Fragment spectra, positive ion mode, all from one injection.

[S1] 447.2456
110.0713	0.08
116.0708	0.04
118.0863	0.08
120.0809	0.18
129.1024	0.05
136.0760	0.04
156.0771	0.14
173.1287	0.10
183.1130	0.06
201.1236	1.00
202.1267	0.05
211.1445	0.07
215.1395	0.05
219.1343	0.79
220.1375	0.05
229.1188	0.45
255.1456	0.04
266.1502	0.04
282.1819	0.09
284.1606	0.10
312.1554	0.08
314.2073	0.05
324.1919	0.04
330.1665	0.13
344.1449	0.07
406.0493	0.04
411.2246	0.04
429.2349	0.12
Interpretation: Peaks explained: 229.1188 C10H17N2O4+, 219.1343 C9H19N2O4+, 201.1236 C9H17N2O3+, 120.0809 C8H10N+. Ion C19H35N4O8+, likely [M+H]+ of C19H34N4O8; structure open. (p = 0.92). RT = 143 s

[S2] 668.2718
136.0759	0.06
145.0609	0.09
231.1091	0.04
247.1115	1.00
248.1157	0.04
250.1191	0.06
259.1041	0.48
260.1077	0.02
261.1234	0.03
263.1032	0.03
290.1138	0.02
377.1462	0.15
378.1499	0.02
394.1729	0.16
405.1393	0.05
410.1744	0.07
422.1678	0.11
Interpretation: Fragments: 259.1041 C9H15N4O5+, 250.1191 C12H16N3O3+, 231.1091 C8H15N4O4+, 145.0609 C5H9N2O3+, 136.0759 C8H10NO+. Ion C28H42N7O10S+, likely [M+H]+ of C28H41N7O10S; structure open. (p = 0.99). RT = 126 s

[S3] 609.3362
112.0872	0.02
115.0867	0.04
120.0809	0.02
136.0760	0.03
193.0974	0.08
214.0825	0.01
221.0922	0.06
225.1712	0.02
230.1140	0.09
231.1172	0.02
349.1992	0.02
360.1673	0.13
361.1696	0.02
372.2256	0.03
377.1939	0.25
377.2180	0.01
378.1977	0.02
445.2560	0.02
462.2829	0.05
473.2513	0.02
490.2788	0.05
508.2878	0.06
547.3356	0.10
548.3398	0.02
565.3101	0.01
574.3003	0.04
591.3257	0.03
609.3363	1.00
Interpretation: Assigned ions: 547.3356 C26H43N8O5+, 377.1939 C17H25N6O4+, 360.1673 C17H22N5O4+. Ion C27H45N8O8+, likely [M+H]+ of C27H44N8O8; structure open. Class: Polypeptides. (p = 0.98). RT = 100 s

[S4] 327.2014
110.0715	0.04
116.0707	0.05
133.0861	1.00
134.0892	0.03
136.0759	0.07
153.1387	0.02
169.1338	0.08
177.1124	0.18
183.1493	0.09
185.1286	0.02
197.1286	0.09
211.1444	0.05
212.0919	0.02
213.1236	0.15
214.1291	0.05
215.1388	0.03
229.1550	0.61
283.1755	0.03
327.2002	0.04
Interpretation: [M+H]+ of C14H30O8: heptaethylene glycol, OCCOCCOCCOCCOCCOCCOCCO, or an isomer much like it. Class: Organooxygen compounds. (p = 0.99). RT = 120 s.
Chance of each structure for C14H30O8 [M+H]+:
42% heptaethylene glycol, OCCOCCOCCOCCOCCOCCOCCO
58% something else

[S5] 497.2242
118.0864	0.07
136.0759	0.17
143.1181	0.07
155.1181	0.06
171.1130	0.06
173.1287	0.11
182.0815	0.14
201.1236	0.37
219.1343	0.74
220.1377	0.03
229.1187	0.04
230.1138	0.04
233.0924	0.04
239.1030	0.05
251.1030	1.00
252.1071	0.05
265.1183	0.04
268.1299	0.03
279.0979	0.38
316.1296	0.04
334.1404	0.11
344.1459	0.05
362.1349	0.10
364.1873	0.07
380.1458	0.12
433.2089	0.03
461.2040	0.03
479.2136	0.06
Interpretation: Fragments: 279.0979 C13H15N2O5+, 251.1030 C12H15N2O4+, 219.1343 C9H19N2O4+, 201.1236 C9H17N2O3+. Ion C22H33N4O9+, likely [M+H]+ of C22H32N4O9; structure open. Class: Polypeptides. (p = 1.00). RT = 121 s

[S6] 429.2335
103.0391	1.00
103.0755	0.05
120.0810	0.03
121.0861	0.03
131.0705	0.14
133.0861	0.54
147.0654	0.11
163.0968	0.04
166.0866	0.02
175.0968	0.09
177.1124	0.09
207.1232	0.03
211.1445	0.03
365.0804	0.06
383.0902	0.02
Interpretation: Peaks explained: 147.0654 C6H11O4+, 133.0861 C6H13O3+, 131.0705 C6H11O3+, 103.0391 C4H7O3+. Ion formula probably C18H37O11+. (p = 0.51). RT = 149 s

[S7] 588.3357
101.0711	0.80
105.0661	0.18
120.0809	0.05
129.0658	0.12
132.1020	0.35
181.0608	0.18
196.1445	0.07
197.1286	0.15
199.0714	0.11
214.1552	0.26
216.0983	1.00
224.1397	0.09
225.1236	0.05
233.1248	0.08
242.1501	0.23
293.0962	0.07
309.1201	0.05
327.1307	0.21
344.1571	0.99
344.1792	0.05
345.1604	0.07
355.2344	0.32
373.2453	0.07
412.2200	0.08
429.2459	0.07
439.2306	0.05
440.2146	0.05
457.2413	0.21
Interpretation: Fragment formulas: 344.1571 C13H22N5O6+, 216.0983 C8H14N3O4+. Ion C25H46N7O9+, likely [M+H]+ of C25H45N7O9; structure open. Class: Carboxylic acids and derivatives. (p = 0.97). RT = 146 s

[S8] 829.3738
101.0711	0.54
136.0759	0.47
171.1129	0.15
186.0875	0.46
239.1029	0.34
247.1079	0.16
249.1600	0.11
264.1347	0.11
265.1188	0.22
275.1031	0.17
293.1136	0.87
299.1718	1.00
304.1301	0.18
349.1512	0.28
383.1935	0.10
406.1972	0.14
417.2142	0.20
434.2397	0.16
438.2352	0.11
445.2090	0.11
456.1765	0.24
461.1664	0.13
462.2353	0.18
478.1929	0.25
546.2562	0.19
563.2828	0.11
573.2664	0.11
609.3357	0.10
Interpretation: Fragment formulas: 299.1718 C13H23N4O4+, 293.1136 C14H17N2O5+, 136.0759 C8H10NO+, 101.0711 C4H9N2O+. Ion C38H53N8O13+, likely [M+H]+ of C38H52N8O13; structure open. Class: Polypeptides. (p = 0.99). RT = 139 s

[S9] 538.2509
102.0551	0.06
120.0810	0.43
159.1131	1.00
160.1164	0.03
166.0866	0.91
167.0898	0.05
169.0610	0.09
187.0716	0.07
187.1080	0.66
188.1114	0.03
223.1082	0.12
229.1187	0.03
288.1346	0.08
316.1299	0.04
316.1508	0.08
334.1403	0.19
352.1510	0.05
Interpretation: Peaks explained: 187.1080 C8H15N2O3+, 166.0866 C9H12NO2+, 159.1131 C7H15N2O2+, 120.0810 C8H10N+. Ion C24H36N5O9+, likely [M+H]+ of C24H35N5O9; structure open. Class: Polypeptides. (p = 1.00). RT = 146 s

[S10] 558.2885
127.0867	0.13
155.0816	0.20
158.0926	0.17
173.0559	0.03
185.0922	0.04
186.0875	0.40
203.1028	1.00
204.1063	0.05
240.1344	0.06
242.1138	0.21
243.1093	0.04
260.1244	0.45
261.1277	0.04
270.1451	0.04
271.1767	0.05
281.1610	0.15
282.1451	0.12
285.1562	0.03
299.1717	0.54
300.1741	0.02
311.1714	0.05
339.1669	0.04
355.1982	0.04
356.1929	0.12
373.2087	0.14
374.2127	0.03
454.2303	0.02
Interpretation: Peaks explained: 299.1717 C13H23N4O4+, 260.1244 C10H18N3O5+, 242.1138 C10H16N3O4+, 203.1028 C8H15N2O4+, 186.0875 C7H12N3O3+, 155.0816 C7H11N2O2+. Ion C23H40N7O9+, likely [M+H]+ of C23H39N7O9; structure open. (p = 0.99). RT = 77 s

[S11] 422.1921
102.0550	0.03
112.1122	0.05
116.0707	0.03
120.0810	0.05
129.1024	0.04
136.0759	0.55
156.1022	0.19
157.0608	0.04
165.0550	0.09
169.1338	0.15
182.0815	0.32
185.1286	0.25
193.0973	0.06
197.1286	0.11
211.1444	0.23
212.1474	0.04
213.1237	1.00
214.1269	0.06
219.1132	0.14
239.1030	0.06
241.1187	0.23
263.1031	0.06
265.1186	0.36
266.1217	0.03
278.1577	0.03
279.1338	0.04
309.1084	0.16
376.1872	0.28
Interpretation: Fragment formulas: 265.1186 C13H17N2O4+, 213.1237 C10H17N2O3+, 136.0759 C8H10NO+. Ion C20H28N3O7+, likely [M+H]+ of C20H27N3O7; structure open. (p = 0.99). RT = 145 s

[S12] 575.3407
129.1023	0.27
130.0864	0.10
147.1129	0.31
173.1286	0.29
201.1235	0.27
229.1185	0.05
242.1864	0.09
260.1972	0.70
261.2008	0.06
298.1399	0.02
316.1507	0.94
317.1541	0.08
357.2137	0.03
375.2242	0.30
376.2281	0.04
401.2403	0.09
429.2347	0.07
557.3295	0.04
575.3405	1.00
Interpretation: Fragments: 375.2242 C16H31N4O6+, 316.1507 C13H22N3O6+, 260.1972 C12H26N3O3+, 201.1235 C9H17N2O3+, 173.1286 C8H17N2O2+, 147.1129 C6H15N2O2+. Ion C25H47N6O9+, likely [M+H]+ of C25H46N6O9; structure open. (p = 1.00). RT = 103 s

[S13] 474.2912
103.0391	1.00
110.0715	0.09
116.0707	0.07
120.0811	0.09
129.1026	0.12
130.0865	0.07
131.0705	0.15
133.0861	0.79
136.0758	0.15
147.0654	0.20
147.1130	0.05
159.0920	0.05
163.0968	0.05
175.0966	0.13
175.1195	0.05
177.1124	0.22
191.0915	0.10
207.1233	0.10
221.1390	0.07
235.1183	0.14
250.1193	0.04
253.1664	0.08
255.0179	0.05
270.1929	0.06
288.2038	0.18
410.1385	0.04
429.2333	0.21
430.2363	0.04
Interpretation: Fragments: 177.1124 C8H17O4+, 133.0861 C6H13O3+, 103.0391 C4H7O3+. Ion C20H44NO11+, likely [M+NH4]+ of C20H40O11; structure open. (p = 0.95). RT = 150 s

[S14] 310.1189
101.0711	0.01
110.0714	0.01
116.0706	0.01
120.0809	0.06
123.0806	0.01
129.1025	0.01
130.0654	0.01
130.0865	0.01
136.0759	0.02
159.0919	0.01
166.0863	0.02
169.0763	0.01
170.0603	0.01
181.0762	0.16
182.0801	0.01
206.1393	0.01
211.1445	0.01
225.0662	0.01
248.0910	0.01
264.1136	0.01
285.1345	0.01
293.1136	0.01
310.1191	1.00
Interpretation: Assigned ions: 181.0762 C12H9N2+, 120.0809 C8H10N+. Ion formula probably C17H16N3O3+. (p = 0.77). RT = 147 s

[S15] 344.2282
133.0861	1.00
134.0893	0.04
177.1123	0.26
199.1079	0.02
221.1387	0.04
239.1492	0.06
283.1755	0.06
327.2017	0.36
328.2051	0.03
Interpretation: Fragments: 327.2017 C14H31O8+, 133.0861 C6H13O3+. C14H30O8, seen as [M+NH4]+; assigned to heptaethylene glycol, OCCOCCOCCOCCOCCOCCOCCO. Class: Organooxygen compounds. (p = 0.99). RT = 119 s.
Chance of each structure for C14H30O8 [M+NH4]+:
99% heptaethylene glycol, OCCOCCOCCOCCOCCOCCOCCO
1% something else

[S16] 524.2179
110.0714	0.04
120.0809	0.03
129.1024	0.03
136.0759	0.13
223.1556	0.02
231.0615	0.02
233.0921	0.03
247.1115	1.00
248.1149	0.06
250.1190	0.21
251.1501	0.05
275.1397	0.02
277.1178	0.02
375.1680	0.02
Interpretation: Main product ions: 250.1190 C12H16N3O3+, 136.0759 C8H10NO+. The ion is C23H34N5O7S+. Class: Polypeptides. (p = 0.98). RT = 127 s

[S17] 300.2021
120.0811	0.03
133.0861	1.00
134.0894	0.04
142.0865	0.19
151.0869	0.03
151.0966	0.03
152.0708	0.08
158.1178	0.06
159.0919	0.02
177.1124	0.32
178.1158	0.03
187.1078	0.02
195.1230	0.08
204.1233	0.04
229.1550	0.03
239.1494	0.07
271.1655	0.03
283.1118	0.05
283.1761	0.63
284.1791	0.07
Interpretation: Assigned ions: 283.1761 C12H27O7+, 152.0708 C8H10NO2+, 133.0861 C6H13O3+. C12H26O7, seen as [M+NH4]+; assigned to Hexaethylene glycol, OCCOCCOCCOCCOCCOCCO. (p = 0.95). RT = 96 s.
Chance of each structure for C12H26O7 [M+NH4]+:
95% Hexaethylene glycol, OCCOCCOCCOCCOCCOCCO
5% something else

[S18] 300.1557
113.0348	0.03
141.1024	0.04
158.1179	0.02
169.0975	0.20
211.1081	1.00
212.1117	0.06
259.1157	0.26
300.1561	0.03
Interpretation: Assigned ions: 211.1081 C10H15N2O3+, 169.0975 C8H13N2O2+, 141.1024 C7H13N2O+. Ion C13H22N3O5+, likely [M+H]+ of C13H21N3O5; structure open. Class: Carboxylic acids and derivatives. (p = 0.83). RT = 111 s

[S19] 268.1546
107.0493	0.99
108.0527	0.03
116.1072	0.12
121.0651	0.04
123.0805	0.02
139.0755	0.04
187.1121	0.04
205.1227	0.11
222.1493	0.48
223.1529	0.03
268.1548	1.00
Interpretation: Assigned ions: 222.1493 C13H20NO2+, 205.1227 C13H17O2+, 116.1072 C6H14NO+, 107.0493 C7H7O+. Ion C14H22NO4+, likely [M+H]+ of C14H21NO4; structure open. (p = 0.81). RT = 144 s

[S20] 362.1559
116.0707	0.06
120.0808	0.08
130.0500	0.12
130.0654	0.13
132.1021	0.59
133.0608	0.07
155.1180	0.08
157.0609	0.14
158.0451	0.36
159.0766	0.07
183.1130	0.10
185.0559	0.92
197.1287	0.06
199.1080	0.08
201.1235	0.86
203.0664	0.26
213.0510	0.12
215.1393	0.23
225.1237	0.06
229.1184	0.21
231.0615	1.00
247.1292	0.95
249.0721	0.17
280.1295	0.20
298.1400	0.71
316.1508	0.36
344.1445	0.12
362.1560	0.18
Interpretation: Main product ions: 247.1292 C10H19N2O5+, 231.0615 C8H11N2O6+, 201.1235 C9H17N2O3+, 185.0559 C7H9N2O4+. Ion C14H24N3O8+, likely [M+H]+ of C14H23N3O8; structure open. (p = 0.97). RT = 85 s.
Chance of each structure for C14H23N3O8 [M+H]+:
12% Asp-Asp-Ile, CCC(C)C(NC(=O)C(CC(=O)O)NC(=O)C(N)CC(=O)O)C(=O)O
7% Asp-Asp-Leu, CC(C)CC(NC(=O)C(CC(=O)O)NC(=O)C(N)CC(=O)O)C(=O)O
81% something else

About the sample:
Source: Lysobacter sp. YR284
MS platform: Q Exactive
Sample: extract: methanol-water (1:1); material: culture supernatant; strain: Lysobacter sp. YR284; method: C18 reverse phase, positive mode, Q Exactive; medium: R2A
Title: Populus trees 153 microbial isolates
